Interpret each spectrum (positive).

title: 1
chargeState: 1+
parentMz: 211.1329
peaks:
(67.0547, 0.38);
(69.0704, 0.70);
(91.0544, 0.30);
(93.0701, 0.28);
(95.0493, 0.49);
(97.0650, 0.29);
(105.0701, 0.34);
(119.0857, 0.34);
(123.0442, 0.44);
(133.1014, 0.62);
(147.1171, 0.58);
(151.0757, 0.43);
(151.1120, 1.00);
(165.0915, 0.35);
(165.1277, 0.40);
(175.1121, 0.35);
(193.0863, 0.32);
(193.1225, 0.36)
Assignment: Likely formula C12H18O3 ([M+H]+, ion C12H19O3+). Confidence 0.88. Retention 160 s.
Annotated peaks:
  67.0547 = C5H7+
  69.0704 = C5H9+
  91.0544 = C7H7+
  93.0701 = C7H9+
  95.0493 = C6H7O+
  97.0650 = C6H9O+
  105.0701 = C8H9+
  119.0857 = C9H11+ (loss of C3H8O3)
  123.0442 = C7H7O2+ (loss of C5H12O)
  133.1014 = C10H13+ (loss of C2H6O3)
  147.1171 = C11H15+ (loss of CH2O2 + H2O)
  151.0757 = C9H11O2+ (loss of C3H8O)
  151.1120 = C10H15O+ (loss of C2H4O2)
  165.0915 = C10H13O2+ (loss of C2H6O)
  165.1277 = C11H17O+ (loss of CH2O2)
  175.1121 = C12H15O+ (loss of 2 H2O)
  193.1225 = C12H17O2+ (loss of H2O)

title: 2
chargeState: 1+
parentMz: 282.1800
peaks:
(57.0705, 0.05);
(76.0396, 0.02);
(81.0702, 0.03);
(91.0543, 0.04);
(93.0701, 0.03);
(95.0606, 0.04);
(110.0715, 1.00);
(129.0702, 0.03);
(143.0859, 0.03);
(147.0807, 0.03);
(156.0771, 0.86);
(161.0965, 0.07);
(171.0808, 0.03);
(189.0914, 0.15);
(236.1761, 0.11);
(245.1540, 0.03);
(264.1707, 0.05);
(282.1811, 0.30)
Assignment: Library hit: CCCCCCCC(=O)NC(Cc1c[nH]cn1)C(=O)O; C14H23N3O3; [M+H]+. Retention 160 s.
Annotated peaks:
  57.0705 = C4H9+
  81.0702 = C6H9+
  91.0543 = C7H7+
  93.0701 = C7H9+
  95.0606 = C5H7N2+
  110.0715 = C5H8N3+ histidine immonium
  129.0702 = C10H9+
  143.0859 = C11H11+
  147.0807 = C10H11O+
  156.0771 = C6H10N3O2+
  161.0965 = C11H13O+
  189.0914 = C12H13O2+ (loss of C2H11N3O)
  236.1761 = C13H22N3O+ (loss of CH2O2)
  264.1707 = C14H22N3O2+ (loss of H2O)
  282.1811 = C14H24N3O3+ (precursor)

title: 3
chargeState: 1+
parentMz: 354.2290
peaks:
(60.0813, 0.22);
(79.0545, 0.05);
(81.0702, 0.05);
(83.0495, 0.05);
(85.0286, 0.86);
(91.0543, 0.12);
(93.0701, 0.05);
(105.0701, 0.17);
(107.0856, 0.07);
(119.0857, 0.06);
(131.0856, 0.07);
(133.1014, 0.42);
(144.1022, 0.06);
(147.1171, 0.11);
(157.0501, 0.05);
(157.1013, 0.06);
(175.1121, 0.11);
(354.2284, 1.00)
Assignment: CAR 12:3;O, C19H31NO5, [M+H]+; acylcarnitine by its class-specific fragments. Retention 160 s.
Annotated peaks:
  60.0813 = C3H10N+
  79.0545 = C6H7+
  81.0702 = C6H9+
  83.0495 = C5H7O+
  85.0286 = C4H5O2+
  91.0543 = C7H7+
  93.0701 = C7H9+
  105.0701 = C8H9+
  107.0856 = C8H11+
  119.0857 = C9H11+
  131.0856 = C10H11+
  133.1014 = C10H13+
  144.1022 = C7H14NO2+
  147.1171 = C11H15+
  157.0501 = C7H9O4+
  157.1013 = C12H13+
  175.1121 = C12H15O+
  354.2284 = C19H32NO5+ (precursor)

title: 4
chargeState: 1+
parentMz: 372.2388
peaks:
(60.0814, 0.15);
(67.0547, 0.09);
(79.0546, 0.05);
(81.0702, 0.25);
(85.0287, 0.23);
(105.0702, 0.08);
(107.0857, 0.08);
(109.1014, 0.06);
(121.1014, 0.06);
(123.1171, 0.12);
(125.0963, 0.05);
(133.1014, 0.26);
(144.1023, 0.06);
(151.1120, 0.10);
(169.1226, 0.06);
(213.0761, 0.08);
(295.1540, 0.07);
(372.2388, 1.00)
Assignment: Level 3: CAR 12:2;O2 | C19H33NO6 | [M+H]+. Retention 160 s.
Annotated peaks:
  60.0814 = C3H10N+
  67.0547 = C5H7+
  79.0546 = C6H7+
  81.0702 = C6H9+
  85.0287 = C4H5O2+
  105.0702 = C8H9+
  107.0857 = C8H11+
  109.1014 = C8H13+
  121.1014 = C9H13+
  123.1171 = C9H15+
  125.0963 = C8H13O+
  133.1014 = C10H13+
  144.1023 = C7H14NO2+
  151.1120 = C10H15O+
  169.1226 = C10H17O2+
  213.0761 = C10H13O5+
  295.1540 = C16H23O5+ (loss of C3H11NO)
  372.2388 = C19H34NO6+ (precursor)

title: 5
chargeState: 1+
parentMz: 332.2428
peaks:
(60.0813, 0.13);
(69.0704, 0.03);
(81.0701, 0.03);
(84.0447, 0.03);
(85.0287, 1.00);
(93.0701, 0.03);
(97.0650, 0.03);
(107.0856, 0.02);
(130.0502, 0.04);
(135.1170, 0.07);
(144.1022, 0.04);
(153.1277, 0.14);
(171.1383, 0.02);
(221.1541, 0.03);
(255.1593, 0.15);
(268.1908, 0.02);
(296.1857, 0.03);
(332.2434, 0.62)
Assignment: Fragments are those of a acylcarnitine. Mass fits CAR 10:0;O, C17H33NO5, as [M+H]+. Retention 160 s.
Annotated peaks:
  60.0813 = C3H10N+
  85.0287 = C4H5O2+
  135.1170 = C10H15+
  153.1277 = C10H17O+
  255.1593 = C14H23O4+ (loss of C3H11NO)
  332.2434 = C17H34NO5+ (precursor)

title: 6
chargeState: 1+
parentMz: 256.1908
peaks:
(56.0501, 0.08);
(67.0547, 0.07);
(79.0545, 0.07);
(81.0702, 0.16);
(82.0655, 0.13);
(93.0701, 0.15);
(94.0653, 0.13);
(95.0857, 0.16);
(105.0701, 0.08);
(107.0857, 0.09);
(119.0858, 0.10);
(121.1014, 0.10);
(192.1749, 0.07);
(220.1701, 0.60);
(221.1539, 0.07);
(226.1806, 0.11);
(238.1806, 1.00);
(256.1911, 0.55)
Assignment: The ion is C14H26NO3+. Confidence 1.00. Retention 161 s.
Annotated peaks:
  56.0501 = C3H6N+
  67.0547 = C5H7+
  79.0545 = C6H7+
  81.0702 = C6H9+
  82.0655 = C5H8N+
  93.0701 = C7H9+
  94.0653 = C6H8N+
  95.0857 = C7H11+
  105.0701 = C8H9+
  107.0857 = C8H11+
  119.0858 = C9H11+
  121.1014 = C9H13+
  192.1749 = C13H22N+ (loss of CH2O2 + H2O)
  220.1701 = C14H22NO+ (loss of 2 H2O)
  221.1539 = C14H21O2+ (loss of H2O + NH3)
  226.1806 = C13H24NO2+ (loss of CH2O)
  238.1806 = C14H24NO2+ (loss of H2O)
  256.1911 = C14H26NO3+ (precursor)

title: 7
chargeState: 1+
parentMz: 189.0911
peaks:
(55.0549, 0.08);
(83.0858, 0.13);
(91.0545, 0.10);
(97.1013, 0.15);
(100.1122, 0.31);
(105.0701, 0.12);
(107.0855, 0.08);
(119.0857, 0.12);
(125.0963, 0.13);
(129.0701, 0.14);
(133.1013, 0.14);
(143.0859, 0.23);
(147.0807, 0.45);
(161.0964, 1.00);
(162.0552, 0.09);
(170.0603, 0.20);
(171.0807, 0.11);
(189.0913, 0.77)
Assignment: The ion is C12H13O2+. Confidence 1.00. Co-elutes with scan 2, which gives this ion as a fragment: possibly formed in the source. Retention 162 s.
Annotated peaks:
  55.0549 = C4H7+
  91.0545 = C7H7+ (loss of C5H6O2)
  105.0701 = C8H9+ (loss of C4H4O2)
  107.0855 = C8H11+ (loss of C4H2O2)
  119.0857 = C9H11+ (loss of C3H2O2)
  129.0701 = C10H9+ (loss of C2H4O2)
  133.1013 = C10H13+ (loss of C2O2)
  143.0859 = C11H11+ (loss of CH2O2)
  147.0807 = C10H11O+ (loss of C2H2O)
  161.0964 = C11H13O+ (loss of CO)
  171.0807 = C12H11O+ (loss of H2O)
  189.0913 = C12H13O2+ (precursor)

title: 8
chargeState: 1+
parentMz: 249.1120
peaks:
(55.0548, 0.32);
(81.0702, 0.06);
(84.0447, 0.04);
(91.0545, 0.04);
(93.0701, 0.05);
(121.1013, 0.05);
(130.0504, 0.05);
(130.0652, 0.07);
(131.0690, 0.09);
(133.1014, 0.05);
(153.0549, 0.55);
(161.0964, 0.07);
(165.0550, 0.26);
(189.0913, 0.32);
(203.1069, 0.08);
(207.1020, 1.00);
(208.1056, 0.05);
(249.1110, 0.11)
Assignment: The ion is C14H17O4+. Confidence 1.00. Retention 162 s.
Annotated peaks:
  55.0548 = C4H7+
  81.0702 = C6H9+
  91.0545 = C7H7+
  93.0701 = C7H9+
  121.1013 = C9H13+
  133.1014 = C10H13+
  153.0549 = C8H9O3+ (loss of C6H8O)
  161.0964 = C11H13O+ (loss of C3H4O3)
  165.0550 = C9H9O3+ (loss of C5H8O)
  189.0913 = C12H13O2+ (loss of C2H4O2)
  203.1069 = C13H15O2+ (loss of CH2O2)
  207.1020 = C12H15O3+ (loss of C2H2O)
  249.1110 = C14H17O4+ (precursor)

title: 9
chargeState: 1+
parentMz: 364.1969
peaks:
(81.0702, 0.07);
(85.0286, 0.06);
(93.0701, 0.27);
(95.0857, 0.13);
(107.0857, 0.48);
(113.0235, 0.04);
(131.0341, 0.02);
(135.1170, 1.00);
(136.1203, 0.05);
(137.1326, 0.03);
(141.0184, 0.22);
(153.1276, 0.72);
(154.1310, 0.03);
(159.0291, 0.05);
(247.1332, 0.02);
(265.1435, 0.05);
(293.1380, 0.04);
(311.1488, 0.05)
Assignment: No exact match. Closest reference: 2-(hydroxymethyl)-6-(6-hydroxy-6-methyl-3-propan-2-ylcyclohex-3-en-1-yl)oxyoxane-3,4,5-triol, CC(C)C1=CCC(C)(O)C(OC2OC(CO)C(O)C(O)C2O)C1 ([M+NH4]+ 350.2173), shifted by +13.9793 (+O -H2). 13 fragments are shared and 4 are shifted. That gives C16H26O8 ([M+NH4]+). Reads as CH2 oxidized to a carbonyl. The link is tentative. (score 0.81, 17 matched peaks). Retention 162 s.
Annotated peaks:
  81.0702 = C6H9+
  85.0286 = C4H5O2+
  93.0701 = C7H9+
  95.0857 = C7H11+
  107.0857 = C8H11+
  135.1170 = C10H15+
  141.0184 = C6H5O4+
  153.1276 = C10H17O+
  159.0291 = C6H7O5+

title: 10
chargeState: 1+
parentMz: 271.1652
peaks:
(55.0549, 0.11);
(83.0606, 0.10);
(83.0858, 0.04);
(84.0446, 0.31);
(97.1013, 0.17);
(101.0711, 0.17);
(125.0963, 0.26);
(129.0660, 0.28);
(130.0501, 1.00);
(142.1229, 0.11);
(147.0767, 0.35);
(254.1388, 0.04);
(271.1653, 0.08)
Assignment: Likely formula C13H22N2O4 ([M+H]+, ion C13H23N2O4+). Class: Carboxylic acids and derivatives. Confidence 0.93. Retention 163 s.
Annotated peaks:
  55.0549 = C4H7+
  83.0606 = C4H7N2+
  83.0858 = C6H11+
  84.0446 = C4H6NO+
  97.1013 = C7H13+
  101.0711 = C4H9N2O+
  125.0963 = C8H13O+
  129.0660 = C5H9N2O2+
  130.0501 = C5H8NO3+
  142.1229 = C8H16NO+
  147.0767 = C5H11N2O3+
  254.1388 = C13H20NO4+ (loss of NH3)
  271.1653 = C13H23N2O4+ (precursor)

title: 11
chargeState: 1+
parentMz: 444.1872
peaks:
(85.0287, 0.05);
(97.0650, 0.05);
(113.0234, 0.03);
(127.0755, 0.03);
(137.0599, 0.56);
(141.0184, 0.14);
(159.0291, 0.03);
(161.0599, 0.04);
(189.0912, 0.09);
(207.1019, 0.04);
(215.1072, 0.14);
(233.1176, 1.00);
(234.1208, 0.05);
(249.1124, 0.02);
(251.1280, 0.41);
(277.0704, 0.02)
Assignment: Likely formula C20H26O10 ([M+NH4]+, ion C20H30NO10+). Class: Organooxygen compounds. Confidence 0.97. Retention 163 s.
Annotated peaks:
  85.0287 = C4H5O2+
  97.0650 = C6H9O+
  137.0599 = C8H9O2+
  141.0184 = C6H5O4+
  189.0912 = C12H13O2+
  207.1019 = C12H15O3+
  215.1072 = C14H15O2+
  233.1176 = C14H17O3+
  251.1280 = C14H19O4+
Possible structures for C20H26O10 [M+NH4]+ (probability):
  delta-CEHC glucuronide, Cc1cc(OC2OC(C(=O)O)C(O)C(O)C2O)cc2c1OC(C)(CCC(=O)O)CC2: 0.14
  none of these: 0.86

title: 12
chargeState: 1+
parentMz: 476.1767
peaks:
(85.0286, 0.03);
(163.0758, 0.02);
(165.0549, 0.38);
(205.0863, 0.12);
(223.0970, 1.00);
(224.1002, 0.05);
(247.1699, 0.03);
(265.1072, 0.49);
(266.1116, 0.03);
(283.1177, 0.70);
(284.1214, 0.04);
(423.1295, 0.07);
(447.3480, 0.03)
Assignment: Likely formula C20H26O12 ([M+NH4]+, ion C20H30NO12+). Confidence 0.99. Retention 164 s.
Annotated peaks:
  165.0549 = C9H9O3+
  205.0863 = C12H13O3+
  223.0970 = C12H15O4+
  265.1072 = C14H17O5+
  283.1177 = C14H19O6+
  423.1295 = C20H23O10+ (loss of 2 H2O + NH3)

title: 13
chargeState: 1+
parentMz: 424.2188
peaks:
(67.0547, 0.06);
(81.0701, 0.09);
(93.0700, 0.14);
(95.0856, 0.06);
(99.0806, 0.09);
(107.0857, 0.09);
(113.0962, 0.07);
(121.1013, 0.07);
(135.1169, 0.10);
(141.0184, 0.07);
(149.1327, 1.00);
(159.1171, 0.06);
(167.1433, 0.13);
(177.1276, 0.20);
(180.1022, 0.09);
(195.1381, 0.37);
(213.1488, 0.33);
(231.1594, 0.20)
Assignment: Likely formula C18H30O10 ([M+NH4]+, ion C18H34NO10+). Confidence 1.00. Retention 166 s.
Annotated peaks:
  67.0547 = C5H7+
  81.0701 = C6H9+
  93.0700 = C7H9+
  95.0856 = C7H11+
  99.0806 = C6H11O+
  107.0857 = C8H11+
  113.0962 = C7H13O+
  121.1013 = C9H13+
  135.1169 = C10H15+
  141.0184 = C6H5O4+
  149.1327 = C11H17+
  159.1171 = C12H15+
  167.1433 = C11H19O+
  177.1276 = C12H17O+
  180.1022 = C10H14NO2+
  195.1381 = C12H19O2+
  213.1488 = C12H21O3+
  231.1594 = C12H23O4+

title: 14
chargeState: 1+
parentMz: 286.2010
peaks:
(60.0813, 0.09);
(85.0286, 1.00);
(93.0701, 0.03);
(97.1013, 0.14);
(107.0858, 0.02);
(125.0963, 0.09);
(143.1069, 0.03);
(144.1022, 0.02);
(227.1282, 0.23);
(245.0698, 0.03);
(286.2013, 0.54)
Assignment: The ion is C15H28NO4+. Class: Fatty Acyls. Confidence 1.00. Retention 167 s.
Annotated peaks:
  60.0813 = C3H10N+
  85.0286 = C4H5O2+
  97.1013 = C7H13+
  125.0963 = C8H13O+
  227.1282 = C12H19O4+ (loss of C3H9N)
  286.2013 = C15H28NO4+ (precursor)

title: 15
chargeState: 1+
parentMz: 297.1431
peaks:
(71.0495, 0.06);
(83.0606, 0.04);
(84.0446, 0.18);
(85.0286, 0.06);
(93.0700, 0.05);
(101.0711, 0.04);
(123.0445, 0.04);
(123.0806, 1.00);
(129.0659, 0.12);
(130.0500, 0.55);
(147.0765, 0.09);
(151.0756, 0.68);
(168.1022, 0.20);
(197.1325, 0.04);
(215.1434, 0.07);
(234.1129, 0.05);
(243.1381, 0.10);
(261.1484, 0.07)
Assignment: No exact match. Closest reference: a known compound, CC=CC=CC(=O)NC(CCC(N)=O)C(=O)O ([M+H]+ 241.1183), shifted by +56.0262 (+C3H4O). 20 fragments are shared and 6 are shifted. Formula C14H20N2O5, [M+H]+. The formula is firmer than the structure. Retention 167 s.
Annotated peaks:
  71.0495 = C4H7O+
  83.0606 = C4H7N2+
  84.0446 = C4H6NO+
  85.0286 = C4H5O2+
  101.0711 = C4H9N2O+
  123.0445 = C7H7O2+
  123.0806 = C8H11O+
  129.0659 = C5H9N2O2+
  130.0500 = C5H8NO3+
  147.0765 = C5H11N2O3+
  151.0756 = C9H11O2+
  168.1022 = C9H14NO2+

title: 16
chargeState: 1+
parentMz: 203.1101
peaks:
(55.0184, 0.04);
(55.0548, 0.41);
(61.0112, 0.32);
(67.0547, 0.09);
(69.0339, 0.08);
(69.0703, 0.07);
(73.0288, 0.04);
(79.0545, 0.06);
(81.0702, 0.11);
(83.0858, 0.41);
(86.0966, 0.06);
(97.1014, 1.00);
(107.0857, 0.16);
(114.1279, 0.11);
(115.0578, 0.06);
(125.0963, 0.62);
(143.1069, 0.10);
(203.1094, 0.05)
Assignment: The ion is C10H19O2S+. Confidence 0.98. Retention 168 s.
Annotated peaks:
  55.0548 = C4H7+
  61.0112 = C2H5S+
  67.0547 = C5H7+
  69.0339 = C4H5O+
  69.0703 = C5H9+
  73.0288 = C3H5O2+
  79.0545 = C6H7+
  81.0702 = C6H9+
  83.0858 = C6H11+
  97.1014 = C7H13+
  107.0857 = C8H11+ (loss of C2H8O2S)
  115.0578 = C6H11S+ (loss of C4H8O2)
  125.0963 = C8H13O+ (loss of C2H6OS)
  143.1069 = C8H15O2+ (loss of C2H4S)
  203.1094 = C10H19O2S+ (precursor)

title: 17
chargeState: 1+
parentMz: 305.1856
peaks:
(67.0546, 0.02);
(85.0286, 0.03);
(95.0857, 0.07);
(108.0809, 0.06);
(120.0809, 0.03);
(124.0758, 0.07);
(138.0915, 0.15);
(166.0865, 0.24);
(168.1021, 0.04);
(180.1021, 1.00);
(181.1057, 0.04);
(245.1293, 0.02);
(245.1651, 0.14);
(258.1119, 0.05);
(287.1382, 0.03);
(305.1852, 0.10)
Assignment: The ion is C17H25N2O3+. Confidence 0.98. Retention 168 s.
Annotated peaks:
  95.0857 = C7H11+
  108.0809 = C7H10N+
  124.0758 = C7H10NO+
  138.0915 = C8H12NO+
  166.0865 = C9H12NO2+
  168.1021 = C9H14NO2+
  180.1021 = C10H14NO2+
  245.1651 = C15H21N2O+ (loss of C2H4O2)
  305.1852 = C17H25N2O3+ (precursor)

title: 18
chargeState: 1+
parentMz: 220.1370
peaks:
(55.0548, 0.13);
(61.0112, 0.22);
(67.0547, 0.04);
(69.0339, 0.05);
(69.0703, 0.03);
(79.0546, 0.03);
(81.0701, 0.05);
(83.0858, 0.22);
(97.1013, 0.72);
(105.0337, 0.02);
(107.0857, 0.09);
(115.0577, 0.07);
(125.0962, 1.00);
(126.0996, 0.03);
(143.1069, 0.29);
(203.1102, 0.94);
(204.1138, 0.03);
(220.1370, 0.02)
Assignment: The ion is C10H22NO2S+. Class: Lactones. Confidence 0.96. Retention 169 s.
Annotated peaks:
  55.0548 = C4H7+
  61.0112 = C2H5S+
  67.0547 = C5H7+
  69.0339 = C4H5O+
  81.0701 = C6H9+
  83.0858 = C6H11+
  97.1013 = C7H13+
  107.0857 = C8H11+
  115.0577 = C6H11S+
  125.0962 = C8H13O+ (loss of C2H9NOS)
  143.1069 = C8H15O2+ (loss of C2H7NS)
  203.1102 = C10H19O2S+ (loss of NH3)
  220.1370 = C10H22NO2S+ (precursor)

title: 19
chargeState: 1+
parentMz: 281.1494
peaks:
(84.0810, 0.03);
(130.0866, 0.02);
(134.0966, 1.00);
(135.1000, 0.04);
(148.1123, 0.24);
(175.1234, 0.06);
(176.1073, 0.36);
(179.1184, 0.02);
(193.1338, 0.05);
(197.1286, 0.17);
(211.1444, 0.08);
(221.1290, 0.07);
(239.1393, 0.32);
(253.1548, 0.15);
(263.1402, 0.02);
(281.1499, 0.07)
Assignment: Likely formula C14H20N2O4 ([M+H]+, ion C14H21N2O4+). Confidence 0.72. Retention 169 s.
Annotated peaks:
  134.0966 = C9H12N+
  148.1123 = C10H14N+
  175.1234 = C11H15N2+
  176.1073 = C11H14NO+
  193.1338 = C11H17N2O+ (loss of C3H4O3)
  197.1286 = C10H17N2O2+ (loss of C4H4O2)
  211.1444 = C11H19N2O2+ (loss of C3H2O2)
  221.1290 = C12H17N2O2+ (loss of C2H4O2)
  239.1393 = C12H19N2O3+ (loss of C2H2O)
  253.1548 = C13H21N2O3+ (loss of CO)
  281.1499 = C14H21N2O4+ (precursor)
Possible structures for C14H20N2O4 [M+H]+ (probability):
  CC(=O)NC(CCCCn1c(C)ccc1C=O)C(=O)O (in silico): 0.14
  CC(=O)NC1C=CC(CCC(NC(C)=O)C(=O)O)C=C1: 0.09
  CC(=O)NC(CCCCn1cccc1C(C)=O)C(=O)O (in silico): 0.04
  none of these: 0.73

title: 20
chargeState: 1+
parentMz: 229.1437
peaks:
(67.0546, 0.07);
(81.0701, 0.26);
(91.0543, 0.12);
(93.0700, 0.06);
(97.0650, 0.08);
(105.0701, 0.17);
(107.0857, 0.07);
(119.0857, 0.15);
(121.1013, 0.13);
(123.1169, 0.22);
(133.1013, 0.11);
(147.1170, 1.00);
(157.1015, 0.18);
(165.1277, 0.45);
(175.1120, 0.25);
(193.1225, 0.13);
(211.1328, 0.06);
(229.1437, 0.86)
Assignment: C12H20O4, seen as [M+H]+: FA 12:2;O2. Only the carbons, unsaturation and extra oxygens of the chain are known. Compound class: fatty acid. Retention 170 s.
Annotated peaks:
  67.0546 = C5H7+
  81.0701 = C6H9+
  91.0543 = C7H7+
  93.0700 = C7H9+
  97.0650 = C6H9O+
  105.0701 = C8H9+
  107.0857 = C8H11+
  119.0857 = C9H11+
  121.1013 = C9H13+
  123.1169 = C9H15+
  133.1013 = C10H13+ (loss of C2H8O4)
  147.1170 = C11H15+ (loss of CH6O4)
  157.1015 = C12H13+ (loss of H8O4)
  165.1277 = C11H17O+ (loss of CH2O2 + H2O)
  175.1120 = C12H15O+ (loss of 3 H2O)
  193.1225 = C12H17O2+ (loss of 2 H2O)
  229.1437 = C12H21O4+ (precursor)

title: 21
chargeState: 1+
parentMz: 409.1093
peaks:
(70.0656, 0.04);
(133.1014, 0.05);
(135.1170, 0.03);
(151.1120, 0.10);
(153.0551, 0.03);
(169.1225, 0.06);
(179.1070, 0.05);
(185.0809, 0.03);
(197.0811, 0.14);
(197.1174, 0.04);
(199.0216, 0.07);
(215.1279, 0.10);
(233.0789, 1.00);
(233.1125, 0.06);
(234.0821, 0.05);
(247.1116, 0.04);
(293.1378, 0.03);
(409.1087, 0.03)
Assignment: No confident match or formula. Retention 170 s.

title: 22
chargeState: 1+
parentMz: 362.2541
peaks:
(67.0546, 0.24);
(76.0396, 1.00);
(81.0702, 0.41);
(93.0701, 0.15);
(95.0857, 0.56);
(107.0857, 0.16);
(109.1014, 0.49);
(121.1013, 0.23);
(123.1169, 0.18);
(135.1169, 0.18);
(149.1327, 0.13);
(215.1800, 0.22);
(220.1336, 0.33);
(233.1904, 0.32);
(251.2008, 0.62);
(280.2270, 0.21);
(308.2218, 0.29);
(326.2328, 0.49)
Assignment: Likely formula C18H35NO6 ([M+H]+, ion C18H36NO6+). Confidence 0.99. Retention 171 s.
Annotated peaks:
  67.0546 = C5H7+
  76.0396 = C2H6NO2+
  81.0702 = C6H9+
  93.0701 = C7H9+
  95.0857 = C7H11+
  107.0857 = C8H11+
  109.1014 = C8H13+
  121.1013 = C9H13+
  123.1169 = C9H15+
  135.1169 = C10H15+
  149.1327 = C11H17+
  215.1800 = C16H23+
  233.1904 = C16H25O+
  251.2008 = C16H27O2+
  280.2270 = C17H30NO2+ (loss of CH6O4)
  308.2218 = C18H30NO3+ (loss of 3 H2O)
  326.2328 = C18H32NO4+ (loss of 2 H2O)
Possible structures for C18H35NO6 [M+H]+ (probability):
  O=C(O)CNC(=O)CCCCCCCC(O)C(O)CCCCCCO (in silico): 0.16
  none of these: 0.84

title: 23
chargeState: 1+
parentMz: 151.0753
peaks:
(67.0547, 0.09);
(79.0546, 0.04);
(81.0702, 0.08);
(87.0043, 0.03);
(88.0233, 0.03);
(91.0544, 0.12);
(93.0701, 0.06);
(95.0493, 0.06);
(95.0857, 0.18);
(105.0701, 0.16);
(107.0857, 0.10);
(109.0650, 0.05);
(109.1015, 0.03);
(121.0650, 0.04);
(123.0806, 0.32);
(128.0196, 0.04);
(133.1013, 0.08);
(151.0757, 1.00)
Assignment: The ion is C9H11O2+. Confidence 1.00. Retention 171 s.
Annotated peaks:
  67.0547 = C5H7+ (loss of C4H4O2)
  79.0546 = C6H7+ (loss of C3H4O2)
  81.0702 = C6H9+ (loss of C3H2O2)
  91.0544 = C7H7+ (loss of C2H4O2)
  93.0701 = C7H9+ (loss of C2H2O2)
  95.0493 = C6H7O+ (loss of C3H4O)
  95.0857 = C7H11+ (loss of C2O2)
  105.0701 = C8H9+ (loss of CH2O2)
  107.0857 = C8H11+ (loss of CO2)
  109.0650 = C7H9O+ (loss of C2H2O)
  121.0650 = C8H9O+ (loss of CH2O)
  123.0806 = C8H11O+ (loss of CO)
  151.0757 = C9H11O2+ (precursor)

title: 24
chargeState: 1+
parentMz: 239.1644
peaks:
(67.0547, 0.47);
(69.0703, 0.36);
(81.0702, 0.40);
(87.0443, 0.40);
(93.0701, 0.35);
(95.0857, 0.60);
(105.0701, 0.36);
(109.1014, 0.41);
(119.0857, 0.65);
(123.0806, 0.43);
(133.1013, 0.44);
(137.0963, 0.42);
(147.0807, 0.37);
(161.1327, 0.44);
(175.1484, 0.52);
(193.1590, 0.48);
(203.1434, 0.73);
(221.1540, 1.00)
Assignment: The ion is C14H23O3+. Confidence 1.00. Retention 171 s.
Annotated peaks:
  67.0547 = C5H7+
  69.0703 = C5H9+
  81.0702 = C6H9+
  87.0443 = C4H7O2+
  93.0701 = C7H9+
  95.0857 = C7H11+
  105.0701 = C8H9+
  109.1014 = C8H13+
  119.0857 = C9H11+
  123.0806 = C8H11O+
  133.1013 = C10H13+
  137.0963 = C9H13O+
  161.1327 = C12H17+ (loss of C2H6O3)
  175.1484 = C13H19+ (loss of CH2O2 + H2O)
  193.1590 = C13H21O+ (loss of CH2O2)
  203.1434 = C14H19O+ (loss of 2 H2O)
  221.1540 = C14H21O2+ (loss of H2O)

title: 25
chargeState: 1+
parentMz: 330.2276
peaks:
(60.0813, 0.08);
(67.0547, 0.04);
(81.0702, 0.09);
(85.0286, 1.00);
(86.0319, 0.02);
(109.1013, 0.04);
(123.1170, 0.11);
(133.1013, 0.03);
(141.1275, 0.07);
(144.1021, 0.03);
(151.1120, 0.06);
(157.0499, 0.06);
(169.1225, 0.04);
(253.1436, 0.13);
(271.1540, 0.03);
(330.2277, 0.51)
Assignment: [M+H]+ of CAR 10:1;O, C17H31NO5 (rule-based lipid annotation). Retention 172 s.
Annotated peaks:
  60.0813 = C3H10N+
  67.0547 = C5H7+
  81.0702 = C6H9+
  85.0286 = C4H5O2+
  109.1013 = C8H13+
  123.1170 = C9H15+
  141.1275 = C9H17O+
  151.1120 = C10H15O+
  157.0499 = C7H9O4+
  169.1225 = C10H17O2+
  253.1436 = C14H21O4+ (loss of C3H11NO)
  330.2277 = C17H32NO5+ (precursor)

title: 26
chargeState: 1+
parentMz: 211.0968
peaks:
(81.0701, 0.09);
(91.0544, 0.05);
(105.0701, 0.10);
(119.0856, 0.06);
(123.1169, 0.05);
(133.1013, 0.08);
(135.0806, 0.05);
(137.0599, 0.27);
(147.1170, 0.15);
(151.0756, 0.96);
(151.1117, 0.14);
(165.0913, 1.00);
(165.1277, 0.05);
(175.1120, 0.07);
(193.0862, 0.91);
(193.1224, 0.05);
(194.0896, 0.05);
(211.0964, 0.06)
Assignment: The ion is C11H15O4+. Confidence 1.00. Retention 172 s.
Annotated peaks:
  81.0701 = C6H9+
  91.0544 = C7H7+
  105.0701 = C8H9+
  119.0856 = C9H11+ (loss of C2H4O4)
  123.1169 = C9H15+ (loss of C2O4)
  133.1013 = C10H13+ (loss of CH2O4)
  135.0806 = C9H11O+ (loss of C2H4O3)
  137.0599 = C8H9O2+ (loss of C3H6O2)
  151.0756 = C9H11O2+ (loss of C2H4O2)
  165.0913 = C10H13O2+ (loss of CH2O2)
  193.0862 = C11H13O3+ (loss of H2O)
  211.0964 = C11H15O4+ (precursor)

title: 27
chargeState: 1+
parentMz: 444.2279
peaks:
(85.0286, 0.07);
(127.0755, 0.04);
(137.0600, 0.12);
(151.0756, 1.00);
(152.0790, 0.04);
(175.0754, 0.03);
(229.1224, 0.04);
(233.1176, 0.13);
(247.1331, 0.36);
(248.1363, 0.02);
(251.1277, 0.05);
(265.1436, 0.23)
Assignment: Unassigned. Retention 172 s.

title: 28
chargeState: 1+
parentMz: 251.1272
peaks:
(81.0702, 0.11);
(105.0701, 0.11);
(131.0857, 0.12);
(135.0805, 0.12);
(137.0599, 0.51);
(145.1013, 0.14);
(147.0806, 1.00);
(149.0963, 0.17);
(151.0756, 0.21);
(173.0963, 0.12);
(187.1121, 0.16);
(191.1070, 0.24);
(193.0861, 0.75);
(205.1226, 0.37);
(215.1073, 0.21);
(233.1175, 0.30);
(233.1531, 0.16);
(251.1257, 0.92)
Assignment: No annotation. Retention 173 s.

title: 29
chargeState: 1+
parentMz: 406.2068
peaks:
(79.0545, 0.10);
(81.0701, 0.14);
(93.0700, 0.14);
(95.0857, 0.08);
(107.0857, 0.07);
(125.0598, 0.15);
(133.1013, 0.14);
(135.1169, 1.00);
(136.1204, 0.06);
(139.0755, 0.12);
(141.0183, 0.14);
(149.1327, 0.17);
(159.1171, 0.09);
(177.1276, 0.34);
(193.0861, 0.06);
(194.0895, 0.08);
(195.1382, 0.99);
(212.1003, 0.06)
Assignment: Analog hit: 2-[2-[(Z)-pent-2-enyl]-3-[3,4,5-trihydroxy-6-(hydroxymethyl)oxan-2-yl]oxycyclopentyl]acetic acid | CCC=CCC1C(CC(=O)O)CCC1OC1OC(CO)C(O)C(O)C1O | [M+NH4]+ | delta +13.9793 | +O -H2. 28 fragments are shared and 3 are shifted. That gives C18H28O9 ([M+NH4]+). Most simply CH2 oxidized to a carbonyl, position undetermined. The formula is firmer than the structure. Retention 173 s.
Annotated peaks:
  79.0545 = C6H7+
  81.0701 = C6H9+
  93.0700 = C7H9+
  95.0857 = C7H11+
  107.0857 = C8H11+
  125.0598 = C7H9O2+
  133.1013 = C10H13+
  135.1169 = C10H15+
  139.0755 = C8H11O2+
  141.0183 = C6H5O4+
  149.1327 = C11H17+
  159.1171 = C12H15+
  177.1276 = C12H17O+
  195.1382 = C12H19O2+

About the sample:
Source: Homo sapiens
Acquired on: Q Exactive
Clinical group: healthy
Method: C18 positive ESI, Q Exactive
Extract: methanol
Material: urine
Study: Amerindians UrbanizationGradient
Keywords: feces, urine, skin, urban
